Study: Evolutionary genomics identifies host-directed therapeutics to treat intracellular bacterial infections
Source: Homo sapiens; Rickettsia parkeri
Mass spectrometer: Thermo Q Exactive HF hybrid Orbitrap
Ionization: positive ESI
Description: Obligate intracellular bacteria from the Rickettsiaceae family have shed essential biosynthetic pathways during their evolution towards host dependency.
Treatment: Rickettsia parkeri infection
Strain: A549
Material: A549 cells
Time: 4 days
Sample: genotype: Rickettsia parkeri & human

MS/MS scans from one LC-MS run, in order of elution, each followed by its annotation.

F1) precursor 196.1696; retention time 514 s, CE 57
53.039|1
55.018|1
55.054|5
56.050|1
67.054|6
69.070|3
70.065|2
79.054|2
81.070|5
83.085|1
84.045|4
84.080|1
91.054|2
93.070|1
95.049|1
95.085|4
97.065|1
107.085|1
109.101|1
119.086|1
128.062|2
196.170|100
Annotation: Ion C12H22NO+, likely [M+H]+ of C12H21NO; structure open. Estimated probability 0.74.
Fragment ions: 53.039 C4H5+; 55.018 C3H3O+; 55.054 C4H7+; 56.050 C3H6N+; 67.054 C5H7+; 69.070 C5H9+; 70.065 C4H8N+; 79.054 C6H7+; 81.070 C6H9+; 83.085 C6H11+; 84.045 C4H6NO+; 84.080 C5H10N+; 91.054 C7H7+; 93.070 C7H9+; 95.049 C6H7O+; 95.085 C7H11+; 97.065 C6H9O+ loss of C6H13N; 107.085 C8H11+ loss of C4H11NO; 109.101 C8H13+ loss of C4H9NO; 119.086 C9H11+ loss of C3H11NO; 196.170 C12H22NO+ precursor
Candidates for C12H21NO [M+H]+, with the chance of each: 16% 5-[(E)-oct-1-enyl]pyrrolidin-2-one, CCCCCCC=CC1CCC(=O)N1; 84% something else

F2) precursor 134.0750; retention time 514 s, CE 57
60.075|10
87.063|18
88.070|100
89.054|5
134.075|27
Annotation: Unknown.

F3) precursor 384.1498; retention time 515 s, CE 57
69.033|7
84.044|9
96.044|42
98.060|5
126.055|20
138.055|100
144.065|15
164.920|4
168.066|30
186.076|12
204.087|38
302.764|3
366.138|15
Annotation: Gal.beta.1-4GlcNAc, C14H25NO11, [M+H]+, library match (level 2). SMILES CC(=O)NC1C(O)OC(CO)C(OC2OC(CO)C(O)C(O)C2O)C1O Stereochemistry is not determined. Compound class: Organic oxygen compounds / Organooxygen compounds.
Fragment ions: 69.033 C4H5O+; 84.044 C4H6NO+; 96.044 C5H6NO+; 98.060 C5H8NO+; 126.055 C6H8NO2+; 138.055 C7H8NO2+; 144.065 C6H10NO3+; 168.066 C8H10NO3+; 186.076 C8H12NO4+; 204.087 C8H14NO5+

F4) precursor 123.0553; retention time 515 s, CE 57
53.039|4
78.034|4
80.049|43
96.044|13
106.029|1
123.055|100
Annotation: C6H6N2O, seen as [M+H]+. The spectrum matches Nicotinamide, N=C(O)c1cccnc1 (MSI level 2). Isomers are not excluded. (Pyridines and derivatives).
Fragment ions: 53.039 C4H5+ loss of C2H2N2O; 78.034 C5H4N+ loss of CH3NO; 80.049 C5H6N+ loss of HNCO; 96.044 C5H6NO+ loss of HCN; 106.029 C6H4NO+ loss of NH3; 123.055 C6H7N2O+ precursor

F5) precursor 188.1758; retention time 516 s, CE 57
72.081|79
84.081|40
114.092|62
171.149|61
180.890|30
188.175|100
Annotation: Ion C9H22N3O+, likely [M+H]+ of C9H21N3O; structure open. Estimated probability 1.00.
Fragment ions: 72.081 C4H10N+; 84.081 C5H10N+; 114.092 C6H12NO+ loss of C3H10N2; 171.149 C9H19N2O+ loss of NH3; 188.175 C9H22N3O+ precursor
Candidates for C9H21N3O [M+H]+, with the chance of each: 26% N8-Acetylspermidine, CC(=O)NCCCCNCCCN; 14% N1-Acetylspermidine, CC(=O)NCCCNCCCCN; 60% something else

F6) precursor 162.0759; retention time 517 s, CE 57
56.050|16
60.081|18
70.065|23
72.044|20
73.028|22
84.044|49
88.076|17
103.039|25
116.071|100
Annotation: Ion C6H12NO4+, likely [M+H]+ of C6H11NO4; structure open. Estimated probability 0.93.
Fragment ions: 56.050 C3H6N+; 60.081 C3H10N+; 70.065 C4H8N+ loss of C2H4O4; 72.044 C3H6NO+ loss of C3H6O3; 73.028 C3H5O2+ loss of C3H7NO2; 84.044 C4H6NO+ loss of C2H6O3; 88.076 C4H10NO+ loss of C2H2O3; 103.039 C4H7O3+ loss of C2H5NO; 116.071 C5H10NO2+ loss of CH2O2

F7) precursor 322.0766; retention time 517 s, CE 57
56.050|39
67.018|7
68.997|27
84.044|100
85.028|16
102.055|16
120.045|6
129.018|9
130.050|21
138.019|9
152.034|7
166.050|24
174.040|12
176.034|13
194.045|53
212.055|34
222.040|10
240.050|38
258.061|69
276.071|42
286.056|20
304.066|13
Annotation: The ion is C11H16NO10+. Class: Carboxylic acids and derivatives. Estimated probability 1.00.
Fragment ions: 56.050 C3H6N+; 67.018 C4H3O+; 68.997 C3HO2+; 84.044 C4H6NO+; 85.028 C4H5O2+; 102.055 C4H8NO2+; 120.045 C7H6NO+; 129.018 C5H5O4+; 130.050 C5H8NO3+; 138.019 C6H4NO3+; 152.034 C7H6NO3+; 166.050 C8H8NO3+; 174.040 C6H8NO5+; 176.034 C9H6NO3+; 194.045 C9H8NO4+; 212.055 C9H10NO5+; 222.040 C10H8NO5+; 240.050 C10H10NO6+ loss of CH6O4; 258.061 C10H12NO7+ loss of CH2O2 + H2O; 276.071 C10H14NO8+ loss of CH2O2; 286.056 C11H12NO8+ loss of 2 H2O; 304.066 C11H14NO9+ loss of H2O

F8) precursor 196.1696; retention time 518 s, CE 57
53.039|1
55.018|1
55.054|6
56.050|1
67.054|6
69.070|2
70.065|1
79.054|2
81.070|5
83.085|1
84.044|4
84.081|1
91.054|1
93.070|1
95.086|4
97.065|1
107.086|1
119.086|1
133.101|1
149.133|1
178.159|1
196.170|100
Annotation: Ion C12H22NO+, likely [M+H]+ of C12H21NO; structure open. Estimated probability 0.75.
Fragment ions: 53.039 C4H5+; 55.018 C3H3O+; 55.054 C4H7+; 56.050 C3H6N+; 67.054 C5H7+; 69.070 C5H9+; 70.065 C4H8N+; 79.054 C6H7+; 81.070 C6H9+; 83.085 C6H11+; 84.044 C4H6NO+; 84.081 C5H10N+; 91.054 C7H7+; 93.070 C7H9+; 95.086 C7H11+; 97.065 C6H9O+ loss of C6H13N; 107.086 C8H11+ loss of C4H11NO; 119.086 C9H11+ loss of C3H11NO; 133.101 C10H13+ loss of C2H9NO; 149.133 C11H17+ loss of CH5NO; 178.159 C12H20N+ loss of H2O; 196.170 C12H22NO+ precursor
Candidates for C12H21NO [M+H]+, with the chance of each: 16% 5-[(E)-oct-1-enyl]pyrrolidin-2-one, CCCCCCC=CC1CCC(=O)N1; 84% something else

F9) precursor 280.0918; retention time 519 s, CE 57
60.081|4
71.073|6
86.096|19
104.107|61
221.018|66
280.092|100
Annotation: Neutral formula C8H20NO6P ([M+Na]+); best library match Glycero-3-phosphocholine, SMILES C[N+](C)(C)CCOP(=O)([O-])OCC(O)CO. Belongs to Glycerophospholipids.
Fragment ions: 60.081 C3H10N+ protonated trimethylamine; 86.096 C5H12N+; 104.107 C5H14NO+ choline; 221.018 C5H11NaO6P+ loss of C3H9N; 280.092 C8H20NNaO6P+ precursor

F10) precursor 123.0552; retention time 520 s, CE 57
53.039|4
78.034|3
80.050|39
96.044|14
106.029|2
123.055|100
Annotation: Nicotinamide, C6H6N2O, [M+H]+, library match (level 2). SMILES N=C(O)c1cccnc1. Compound class: Organoheterocyclic compounds / Pyridines and derivatives.
Fragment ions: 53.039 C4H5+ loss of C2H2N2O; 78.034 C5H4N+ loss of CH3NO; 80.050 C5H6N+ loss of HNCO; 96.044 C5H6NO+ loss of HCN; 106.029 C6H4NO+ loss of NH3; 123.055 C6H7N2O+ precursor

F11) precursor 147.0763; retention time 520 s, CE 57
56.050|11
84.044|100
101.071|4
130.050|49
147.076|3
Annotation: [M+H]+, C5H10N2O3, N=C(O)CCC(N)C(=O)O, Glutamine [level 2]. Compound class: Organic acids and derivatives / Carboxylic acids and derivatives.
Fragment ions: 56.050 C3H6N+ loss of C2H5NO3; 84.044 C4H6NO+ loss of CH5NO2; 101.071 C4H9N2O+ loss of CH2O2; 130.050 C5H8NO3+ loss of NH3; 147.076 C5H11N2O3+ precursor

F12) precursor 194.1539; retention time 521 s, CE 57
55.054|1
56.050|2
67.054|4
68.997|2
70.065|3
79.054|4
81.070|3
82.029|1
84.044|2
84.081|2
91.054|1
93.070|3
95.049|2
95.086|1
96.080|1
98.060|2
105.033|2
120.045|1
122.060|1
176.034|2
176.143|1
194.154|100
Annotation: Ion C12H20NO+, likely [M+H]+ of C12H19NO; structure open. Estimated probability 0.83.
Fragment ions: 55.054 C4H7+; 56.050 C3H6N+; 67.054 C5H7+; 70.065 C4H8N+; 79.054 C6H7+; 81.070 C6H9+; 82.029 C4H4NO+; 84.044 C4H6NO+; 84.081 C5H10N+; 91.054 C7H7+; 93.070 C7H9+; 95.049 C6H7O+ loss of C6H13N; 95.086 C7H11+ loss of C5H9NO; 96.080 C6H10N+ loss of C6H10O; 98.060 C5H8NO+ loss of C7H12; 105.033 C7H5O+ loss of C5H15N; 122.060 C7H8NO+ loss of C5H12; 176.143 C12H18N+ loss of H2O; 194.154 C12H20NO+ precursor
Candidates for C12H19NO [M+H]+, with the chance of each: 15% 1-azatricyclo[7.3.1.05,13]tridecan-2-one, O=C1CCC2CCCC3CCCN1C32; 6% 4-methyl-9-azatricyclo[7.3.0.03,5]dodecan-8-one, CC1C2CCC(=O)N3CCCC3CC12; 5% C=CCC1CCCC(=O)N2CCCC12; 74% something else

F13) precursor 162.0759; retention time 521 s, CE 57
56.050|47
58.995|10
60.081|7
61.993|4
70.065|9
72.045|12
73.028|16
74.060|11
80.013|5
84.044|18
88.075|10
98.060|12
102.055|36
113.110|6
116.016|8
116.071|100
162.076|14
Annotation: Ion C6H12NO4+, likely [M+H]+ of C6H11NO4; structure open. Class: Carboxylic acids and derivatives. Estimated probability 0.97.
Fragment ions: 56.050 C3H6N+; 60.081 C3H10N+; 70.065 C4H8N+ loss of C2H4O4; 72.045 C3H6NO+ loss of C3H6O3; 73.028 C3H5O2+ loss of C3H7NO2; 74.060 C3H8NO+ loss of C3H4O3; 80.013 C4H2NO+ loss of C2H10O3; 84.044 C4H6NO+ loss of C2H6O3; 88.075 C4H10NO+ loss of C2H2O3; 98.060 C5H8NO+ loss of CH2O2 + H2O; 102.055 C4H8NO2+ loss of C2H4O2; 116.071 C5H10NO2+ loss of CH2O2; 162.076 C6H12NO4+ precursor

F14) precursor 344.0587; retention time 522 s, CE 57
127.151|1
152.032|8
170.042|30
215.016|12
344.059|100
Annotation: Ion C11H15NNaO10+, likely [M+Na]+ of C11H15NO10; structure open. Class: Carboxylic acids and derivatives. Estimated probability 0.96.
Fragment ions: 152.032 C5H7NNaO3+; 170.042 C5H9NNaO4+; 215.016 C6H8NaO7+; 344.059 C11H15NNaO10+ precursor
Candidates for C11H15NO10 [M+Na]+, with the chance of each: 16% O=C(O)CCC(NC(=O)CC(O)(CC(=O)O)C(=O)O)C(=O)O; 5% O=C(O)CCC(NC(=O)C(O)(CC(=O)O)CC(=O)O)C(=O)O; 5% NC(CCC(=O)OC(CC(=O)O)(CC(=O)O)C(=O)O)C(=O)O; 4% NC(CCC(=O)O)C(=O)OC(CC(=O)O)(CC(=O)O)C(=O)O; 70% something else

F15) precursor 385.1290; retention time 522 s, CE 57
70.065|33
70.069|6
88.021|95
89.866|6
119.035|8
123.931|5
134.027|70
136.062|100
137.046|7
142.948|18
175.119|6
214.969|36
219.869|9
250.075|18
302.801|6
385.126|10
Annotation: Tentative: S-adenosylhomocysteine (C14H20N6O5S, [M+H]+), Nc1ncnc2c1ncn2C1OC(CSCCC(N)C(=O)O)C(O)C1O, or a close isomer. Compound class: 5-deoxyribonucleosides.
Fragment ions: 88.021 C3H6NS+; 134.027 C4H8NO2S+; 136.062 C5H6N5+; 137.046 C5H5N4O+; 250.075 C9H16NO5S+; 385.126 C14H21N6O5S+ precursor

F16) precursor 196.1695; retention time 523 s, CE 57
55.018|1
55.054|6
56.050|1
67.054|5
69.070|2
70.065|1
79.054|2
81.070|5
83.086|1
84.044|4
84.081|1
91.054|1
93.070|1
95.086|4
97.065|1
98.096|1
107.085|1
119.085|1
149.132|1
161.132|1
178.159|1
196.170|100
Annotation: Ion C12H22NO+, likely [M+H]+ of C12H21NO; structure open. Estimated probability 0.75.
Fragment ions: 55.018 C3H3O+; 55.054 C4H7+; 56.050 C3H6N+; 67.054 C5H7+; 69.070 C5H9+; 70.065 C4H8N+; 79.054 C6H7+; 81.070 C6H9+; 83.086 C6H11+; 84.044 C4H6NO+; 84.081 C5H10N+; 91.054 C7H7+; 93.070 C7H9+; 95.086 C7H11+; 97.065 C6H9O+ loss of C6H13N; 98.096 C6H12N+ loss of C6H10O; 107.085 C8H11+ loss of C4H11NO; 119.085 C9H11+ loss of C3H11NO; 149.132 C11H17+ loss of CH5NO; 161.132 C12H17+ loss of H2O + NH3; 178.159 C12H20N+ loss of H2O; 196.170 C12H22NO+ precursor
Candidates for C12H21NO [M+H]+, with the chance of each: 16% 5-[(E)-oct-1-enyl]pyrrolidin-2-one, CCCCCCC=CC1CCC(=O)N1; 84% something else

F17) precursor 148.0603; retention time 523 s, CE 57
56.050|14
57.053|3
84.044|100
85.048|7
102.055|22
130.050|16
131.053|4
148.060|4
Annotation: Putatively glutamic acid (C5H9NO4, [M+H]+): NC(CCC(=O)O)C(=O)O. Compound class: Organic acids and derivatives > Carboxylic acids and derivatives.
Fragment ions: 56.050 C3H6N+ loss of C2H4O4; 84.044 C4H6NO+ loss of CH2O2 + H2O; 102.055 C4H8NO2+ loss of CH2O2; 130.050 C5H8NO3+ loss of H2O; 148.060 C5H10NO4+ precursor

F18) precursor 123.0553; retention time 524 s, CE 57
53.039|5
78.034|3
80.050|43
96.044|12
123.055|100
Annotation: Putatively Nicotinamide (C6H6N2O, [M+H]+): c1ncccc1C(=N)O. Belongs to Pyridines and derivatives.
Fragment ions: 53.039 C4H5+ loss of C2H2N2O; 78.034 C5H4N+ loss of CH3NO; 80.050 C5H6N+ loss of HNCO; 96.044 C5H6NO+ loss of HCN; 123.055 C6H7N2O+ precursor

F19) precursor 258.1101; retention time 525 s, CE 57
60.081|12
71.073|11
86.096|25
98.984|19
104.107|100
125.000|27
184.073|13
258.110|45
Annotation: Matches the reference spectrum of Glycero-3-phosphocholine. Formula C8H20NO6P, ion [M+H]+, structure C[N+](C)(C)CCOP(=O)([O-])OCC(O)CO. (Glycerophospholipids).
Fragment ions: 60.081 C3H10N+; 86.096 C5H12N+; 98.984 H4O4P+; 104.107 C5H14NO+; 125.000 C2H6O4P+; 184.073 C5H15NO4P+ loss of C3H6O2; 258.110 C8H21NO6P+ precursor

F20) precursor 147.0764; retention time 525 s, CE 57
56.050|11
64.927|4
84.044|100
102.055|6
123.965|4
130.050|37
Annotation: Best structure, with high confidence: Glutamine, NC(=O)CCC(N)C(=O)O (C5H10N2O3, [M+H]+). Class: Carboxylic acids and derivatives. Estimated probability 0.92.
Fragment ions: 56.050 C3H6N+ loss of C2H5NO3; 84.044 C4H6NO+ loss of CH5NO2; 102.055 C4H8NO2+ loss of CH3NO; 130.050 C5H8NO3+ loss of NH3
Candidates for C5H10N2O3 [M+H]+, with the chance of each: 92% Glutamine, NC(=O)CCC(N)C(=O)O; 8% something else
